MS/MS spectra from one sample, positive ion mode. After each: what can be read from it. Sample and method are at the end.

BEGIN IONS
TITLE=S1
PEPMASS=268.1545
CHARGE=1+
86.0966 4 C5H12N+
109.0649 1 C7H9O+
127.0392 1 C6H7O3+
169.0491 2 C8H9O4+
194.0809 1 C10H12NO3+
194.1172 4 C11H16NO2+
201.0434 2
208.0968 3 C11H14NO3+
208.1320 3
245.0339 1
250.1055 3
250.1430 3 C14H20NO3+
250.1804 1
268.1550 100 precursor
END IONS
Ion formula C14H22NO4+; adduct and structure open. (p = 0.98). Retention time: 103 s.

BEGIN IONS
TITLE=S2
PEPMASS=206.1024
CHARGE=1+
79.0544 8 C6H7+
81.0700 25 C6H9+
88.0758 7
97.0648 8 C6H9O+
104.0706 11
111.0441 7 C6H7O2+
113.0597 9 C6H9O2+
125.0597 56
129.0546 15 C6H9O3+
143.0704 5 C7H11O3+
153.0547 18 C8H9O3+
171.0652 100 C8H11O4+
188.1063 5
189.0759 11 C8H13O5+
END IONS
C8H16NO5+; most likely C8H12O5 as [M+NH4]+. No structure assigned. (p = 0.96). Retention time: 104 s.

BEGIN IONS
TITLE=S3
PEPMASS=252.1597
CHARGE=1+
110.0601 5 C6H8NO+
111.0442 2 C6H7O2+
125.0233 2 C6H5O3+
139.0390 7 C7H7O3+
157.0496 3
185.0447 2
192.1011 3 C11H14NO2+
194.1175 9 C11H16NO2+
199.0602 5
217.0712 2
220.0963 2
234.1122 8
234.1477 5
252.1588 100 precursor
END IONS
Ion formula C14H22NO3+; adduct and structure open. (p = 0.91). Retention time: 107 s.

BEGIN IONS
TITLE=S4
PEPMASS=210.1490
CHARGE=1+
85.0286 7 C4H5O2+
87.0442 4 C4H7O2+
99.0442 4 C5H7O2+
101.0598 4 C5H9O2+
136.1121 3 C9H14N+
137.0598 11 C8H9O2+
150.0902 3
155.0703 8
160.0757 3
178.0851 3
192.1012 6
192.1383 5 C12H18NO+
195.0755 3
210.1488 100 precursor
END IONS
Ion formula C12H20NO2+; adduct and structure open. (p = 0.98). Retention time: 114 s.

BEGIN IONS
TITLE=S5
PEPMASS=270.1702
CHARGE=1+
86.0966 32 C5H12N+
97.0284 3 C5H5O2+
99.0437 3 C5H7O2+
112.0506 4
115.0392 3 C5H7O3+
137.0595 6 C8H9O2+
151.0757 5 C9H11O2+
179.0701 15
197.0810 11 C10H13O4+
212.1285 4 C11H18NO3+
238.1413 4
252.1246 3
252.1592 8 C14H22NO3+
270.1701 100 precursor
END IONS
Ion formula C14H24NO4+; adduct and structure open. (p = 0.94). Retention time: 121 s.

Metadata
Source given for the study: environmental samples
Acquired on: Q Exactive
Study design: Non-targeted metabolomics of dissolved organic matter extracted from seawater of a Patagonian fjord. Samples were taken at several stations and depths.
Preparation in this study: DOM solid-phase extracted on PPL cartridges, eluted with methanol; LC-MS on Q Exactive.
Extract: PPL solid-phase extraction, methanol
Setting: water depth 150 m
Material: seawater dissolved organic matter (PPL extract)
Study: DOM - Patagonia Fjord
